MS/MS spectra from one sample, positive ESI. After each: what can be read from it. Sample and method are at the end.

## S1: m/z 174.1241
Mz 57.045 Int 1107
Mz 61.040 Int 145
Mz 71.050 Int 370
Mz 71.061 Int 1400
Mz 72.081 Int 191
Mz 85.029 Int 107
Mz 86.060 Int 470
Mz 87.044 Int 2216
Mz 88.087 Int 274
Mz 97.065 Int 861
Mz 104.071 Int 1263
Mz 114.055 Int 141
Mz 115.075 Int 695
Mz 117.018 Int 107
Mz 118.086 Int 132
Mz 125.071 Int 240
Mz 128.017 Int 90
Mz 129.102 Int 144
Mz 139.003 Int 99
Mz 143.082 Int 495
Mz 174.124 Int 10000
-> C7H16N3O2+; most likely C7H15N3O2 as [M+H]+. No structure assigned. Class: Carboxylic acids and derivatives. Elutes at 0.4 min.
Peaks: 57.045 C2H5N2+; 71.050 C4H7O+; 71.061 C3H7N2+; 72.081 C4H10N+; 85.029 C4H5O2+; 86.060 C4H8NO+; 87.044 C4H7O2+; 88.087 C3H10N3+; 97.065 C6H9O+; 104.071 C4H10NO2+; 114.055 C5H8NO2+; 115.075 C6H11O2+; 118.086 C5H12NO2+; 125.071 C6H9N2O+; 129.102 C6H13N2O+; 143.082 C6H11N2O2+; 174.124 C7H16N3O2+ precursor
Candidates for C7H15N3O2 [M+H]+, with the chance of each: CN=C(NC)NCCCC(=O)O (in silico) 0.21; other 0.79

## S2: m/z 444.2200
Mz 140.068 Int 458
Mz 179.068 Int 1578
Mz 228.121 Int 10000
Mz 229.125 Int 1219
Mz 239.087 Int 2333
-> Unknown. Elutes at 0.7 min.

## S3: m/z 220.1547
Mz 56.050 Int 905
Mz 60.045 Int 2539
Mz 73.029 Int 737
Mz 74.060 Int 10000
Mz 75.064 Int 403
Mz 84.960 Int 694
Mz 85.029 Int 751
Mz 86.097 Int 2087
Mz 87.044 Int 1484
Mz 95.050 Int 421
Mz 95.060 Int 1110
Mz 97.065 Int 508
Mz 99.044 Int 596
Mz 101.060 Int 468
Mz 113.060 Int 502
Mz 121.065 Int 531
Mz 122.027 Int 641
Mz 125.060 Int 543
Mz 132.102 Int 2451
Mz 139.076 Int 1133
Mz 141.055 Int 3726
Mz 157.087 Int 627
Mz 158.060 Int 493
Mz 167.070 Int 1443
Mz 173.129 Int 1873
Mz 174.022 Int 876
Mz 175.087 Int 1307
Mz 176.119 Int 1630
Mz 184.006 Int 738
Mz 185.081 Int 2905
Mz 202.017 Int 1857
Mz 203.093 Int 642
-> Composition C10H22NO4+; not identified further. Elutes at 0.6 min.
Peaks: 56.050 C3H6N+; 60.045 C2H6NO+; 73.029 C3H5O2+; 74.060 C3H8NO+; 85.029 C4H5O2+; 86.097 C5H12N+; 87.044 C4H7O2+; 95.050 C6H7O+; 97.065 C6H9O+; 99.044 C5H7O2+; 101.060 C5H9O2+; 113.060 C6H9O2+; 121.065 C8H9O+; 125.060 C7H9O2+; 132.102 C6H14NO2+; 139.076 C8H11O2+; 157.087 C8H13O3+

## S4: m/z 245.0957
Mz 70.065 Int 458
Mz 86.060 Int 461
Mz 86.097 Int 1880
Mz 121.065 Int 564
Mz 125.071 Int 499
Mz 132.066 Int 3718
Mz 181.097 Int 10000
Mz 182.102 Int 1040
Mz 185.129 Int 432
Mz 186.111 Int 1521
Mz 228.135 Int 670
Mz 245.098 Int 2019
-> Composition C10H17N2O3S+; not identified further. Class: Carboxylic acids and derivatives. Elutes at 0.5 min.
Peaks: 70.065 C4H8N+; 86.060 C4H8NO+; 86.097 C5H12N+; 121.065 C8H9O+; 125.071 C6H9N2O+; 132.066 C5H10NO3+; 181.097 C9H13N2O2+; 185.129 C9H17N2O2+; 245.098 C10H17N2O3S+ precursor

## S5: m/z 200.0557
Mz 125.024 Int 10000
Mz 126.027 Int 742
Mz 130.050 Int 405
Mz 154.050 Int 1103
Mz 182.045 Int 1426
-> C8H10NO5+; most likely C8H9NO5 as [M+H]+. No structure assigned. Class: Carboxylic acids and derivatives. Elutes at 0.5 min.
Peaks: 125.024 C6H5O3+; 130.050 C5H8NO3+; 154.050 C7H8NO3+; 182.045 C8H8NO4+
Candidates for C8H9NO5 [M+H]+, with the chance of each: 5-(Hydroxymethyl-2-furoyl)glycine, O=C(O)CNC(=O)c1ccc(CO)o1 0.28; other 0.72

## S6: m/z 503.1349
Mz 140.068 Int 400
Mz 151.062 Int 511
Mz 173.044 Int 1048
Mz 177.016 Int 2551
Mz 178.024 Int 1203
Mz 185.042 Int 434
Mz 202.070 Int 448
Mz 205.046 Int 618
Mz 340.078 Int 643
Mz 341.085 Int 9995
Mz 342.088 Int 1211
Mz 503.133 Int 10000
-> No annotation. Elutes at 0.5 min.

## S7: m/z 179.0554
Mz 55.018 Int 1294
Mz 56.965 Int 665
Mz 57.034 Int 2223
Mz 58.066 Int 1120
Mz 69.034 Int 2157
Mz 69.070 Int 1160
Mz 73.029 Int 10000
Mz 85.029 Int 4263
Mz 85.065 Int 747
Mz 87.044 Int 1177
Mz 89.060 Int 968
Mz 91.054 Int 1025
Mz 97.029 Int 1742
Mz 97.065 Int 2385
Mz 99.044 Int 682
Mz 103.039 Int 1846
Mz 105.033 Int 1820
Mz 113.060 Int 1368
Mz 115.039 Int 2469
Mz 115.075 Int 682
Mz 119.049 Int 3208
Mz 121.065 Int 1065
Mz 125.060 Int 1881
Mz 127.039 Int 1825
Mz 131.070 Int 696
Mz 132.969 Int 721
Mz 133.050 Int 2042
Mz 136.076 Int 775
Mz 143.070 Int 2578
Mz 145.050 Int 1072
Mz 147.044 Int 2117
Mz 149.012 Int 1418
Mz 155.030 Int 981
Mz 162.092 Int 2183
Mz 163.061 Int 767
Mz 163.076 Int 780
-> Composition C6H11O6+; not identified further. Elutes at 0.4 min.
Peaks: 55.018 C3H3O+; 57.034 C3H5O+; 69.034 C4H5O+; 73.029 C3H5O2+; 85.029 C4H5O2+; 87.044 C4H7O2+; 89.060 C4H9O2+; 97.029 C5H5O2+; 99.044 C5H7O2+; 103.039 C4H7O3+; 115.039 C5H7O3+; 133.050 C5H9O4+
Candidates for C6H10O6 [M+H]+, with the chance of each: Glucono-1,5-lactone, O=C1OC(CO)C(O)C(O)C1O 0.13; 3-keto-galactose, O=C1C(O)C(O)OC(CO)C1O 0.12; 6-dehydro-glucose, O=CC1OC(O)C(O)C(O)C1O 0.11; other 0.64

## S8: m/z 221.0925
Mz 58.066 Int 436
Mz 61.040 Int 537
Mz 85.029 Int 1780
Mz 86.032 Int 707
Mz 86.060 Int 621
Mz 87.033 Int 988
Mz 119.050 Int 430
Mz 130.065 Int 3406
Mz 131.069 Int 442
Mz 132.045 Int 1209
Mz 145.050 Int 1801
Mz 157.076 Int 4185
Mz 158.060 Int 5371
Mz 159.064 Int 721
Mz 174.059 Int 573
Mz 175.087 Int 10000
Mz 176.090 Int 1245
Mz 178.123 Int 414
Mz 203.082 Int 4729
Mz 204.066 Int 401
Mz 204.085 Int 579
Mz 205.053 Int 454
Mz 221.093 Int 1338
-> C11H13N2O3+; most likely C11H12N2O3 as [M+H]+. No structure assigned. Elutes at 0.4 min.
Peaks: 58.066 C3H8N+; 85.029 C4H5O2+; 86.060 C4H8NO+; 119.050 C8H7O+; 130.065 C9H8N+; 132.045 C8H6NO+; 157.076 C10H9N2+; 158.060 C10H8NO+; 175.087 C10H11N2O+; 203.082 C11H11N2O2+; 204.066 C11H10NO3+; 221.093 C11H13N2O3+ precursor
Candidates for C11H12N2O3 [M+H]+, with the chance of each: Oxindolylalanine, NC(CC1C(=O)Nc2ccccc21)C(=O)O 0.33; O=C(O)C1CC2(O)c3ccccc3NC2N1 0.12; O=CC1CC2(O)c3ccccc3NC2(O)N1 0.05; other 0.50

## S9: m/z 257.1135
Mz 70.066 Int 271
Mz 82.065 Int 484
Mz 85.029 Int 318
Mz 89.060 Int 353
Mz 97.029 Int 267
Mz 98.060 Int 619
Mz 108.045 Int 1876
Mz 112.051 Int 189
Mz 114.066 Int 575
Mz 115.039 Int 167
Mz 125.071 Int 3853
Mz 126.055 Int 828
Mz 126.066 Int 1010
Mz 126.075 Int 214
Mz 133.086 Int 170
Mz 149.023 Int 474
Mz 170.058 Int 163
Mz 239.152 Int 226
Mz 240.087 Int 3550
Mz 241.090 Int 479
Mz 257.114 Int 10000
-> C11H17N2O5+; most likely C11H16N2O5 as [M+H]+. No structure assigned. Elutes at 0.4 min.
Peaks: 70.066 C4H8N+; 82.065 C5H8N+; 85.029 C4H5O2+; 89.060 C4H9O2+; 97.029 C5H5O2+; 98.060 C5H8NO+; 108.045 C6H6NO+; 115.039 C5H7O3+; 125.071 C6H9N2O+; 126.055 C6H8NO2+; 133.086 C6H13O3+; 149.023 C8H5O3+; 240.087 C11H14NO5+; 257.114 C11H17N2O5+ precursor
Candidates for C11H16N2O5 [M+H]+, with the chance of each: 1-(beta-Ribofuranosyl)-1,4-dihydronicotinamide, NC(=O)C1=CN(C2OC(CO)C(O)C2O)C=CC1 0.45; other 0.55

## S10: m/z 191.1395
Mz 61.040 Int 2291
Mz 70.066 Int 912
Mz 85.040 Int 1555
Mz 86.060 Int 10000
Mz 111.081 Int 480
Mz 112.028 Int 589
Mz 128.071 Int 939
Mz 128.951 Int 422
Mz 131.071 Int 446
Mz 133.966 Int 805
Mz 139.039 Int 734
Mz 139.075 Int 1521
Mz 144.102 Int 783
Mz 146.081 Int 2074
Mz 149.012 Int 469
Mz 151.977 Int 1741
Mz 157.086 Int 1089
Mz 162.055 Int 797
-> Composition C8H19N2O3+; not identified further. Elutes at 0.5 min.
Peaks: 70.066 C4H8N+; 85.040 C3H5N2O+; 86.060 C4H8NO+; 111.081 C7H11O+; 128.071 C6H10NO2+; 131.071 C6H11O3+; 144.102 C7H14NO2+; 146.081 C6H12NO3+

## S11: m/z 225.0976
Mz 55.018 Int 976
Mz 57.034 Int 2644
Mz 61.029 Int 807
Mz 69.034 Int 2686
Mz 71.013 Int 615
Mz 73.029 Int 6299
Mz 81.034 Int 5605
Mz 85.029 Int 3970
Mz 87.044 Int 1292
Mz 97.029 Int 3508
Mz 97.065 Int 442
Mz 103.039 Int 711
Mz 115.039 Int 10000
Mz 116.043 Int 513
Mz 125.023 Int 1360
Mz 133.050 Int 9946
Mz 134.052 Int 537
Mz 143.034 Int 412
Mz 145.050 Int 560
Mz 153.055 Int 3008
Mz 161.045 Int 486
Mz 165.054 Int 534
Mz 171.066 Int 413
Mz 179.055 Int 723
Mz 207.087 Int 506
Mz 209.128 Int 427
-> C8H17O7+; most likely C8H16O7 as [M+H]+. No structure assigned. Elutes at 0.4 min.
Peaks: 55.018 C3H3O+; 57.034 C3H5O+; 61.029 C2H5O2+; 69.034 C4H5O+; 71.013 C3H3O2+; 73.029 C3H5O2+; 81.034 C5H5O+; 85.029 C4H5O2+; 87.044 C4H7O2+; 97.029 C5H5O2+; 97.065 C6H9O+; 103.039 C4H7O3+; 115.039 C5H7O3+; 125.023 C6H5O3+; 133.050 C5H9O4+; 143.034 C6H7O4+; 145.050 C6H9O4+; 153.055 C8H9O3+; 161.045 C6H9O5+; 171.066 C8H11O4+; 179.055 C6H11O6+; 207.087 C8H15O6+
Candidates for C8H16O7 [M+H]+, with the chance of each: ethyl (2R,3S,4R,5R)-2,3,4,5,6-pentahydroxyhexanoate, CCOC(=O)C(O)C(O)C(O)C(O)CO (in silico) 0.14; 3-ethylperoxy-2,4,5,6-tetrahydroxyhexanal, CCOOC(C(O)C=O)C(O)C(O)CO 0.03; CCOCC(O)C(O)C(O)C(O)C(=O)O (in silico) 0.03; other 0.80

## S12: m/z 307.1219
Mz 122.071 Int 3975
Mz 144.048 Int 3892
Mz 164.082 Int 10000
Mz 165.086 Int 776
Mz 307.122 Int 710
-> C14H19N4O2S+; most likely C14H19N4O2S as [M]+. No structure assigned. Class: Diazines. Elutes at 0.4 min.
Peaks: 122.071 C6H8N3+; 144.048 C6H10NOS+; 164.082 C8H10N3O+; 307.122 C14H19N4O2S+ precursor
Candidates for C14H19N4O2S [M]+, with the chance of each: CC(=O)Nc1nc(C)ncc1C[n+]1csc(CCO)c1C (in silico) 0.20; CC(=O)OCCc1sc[n+](Cc2cnc(C)nc2N)c1C 0.09; CC(=O)Nc1ccc(C[n+]2csc(CCO)c2C)c(N)n1 0.03; other 0.68

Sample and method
Source: Homo sapiens
MS platform: Q Exactive
This injection: extract: ethanol-water (9:1); time: day 9; material: feces; method: C18 reverse phase, positive ESI, Q Exactive
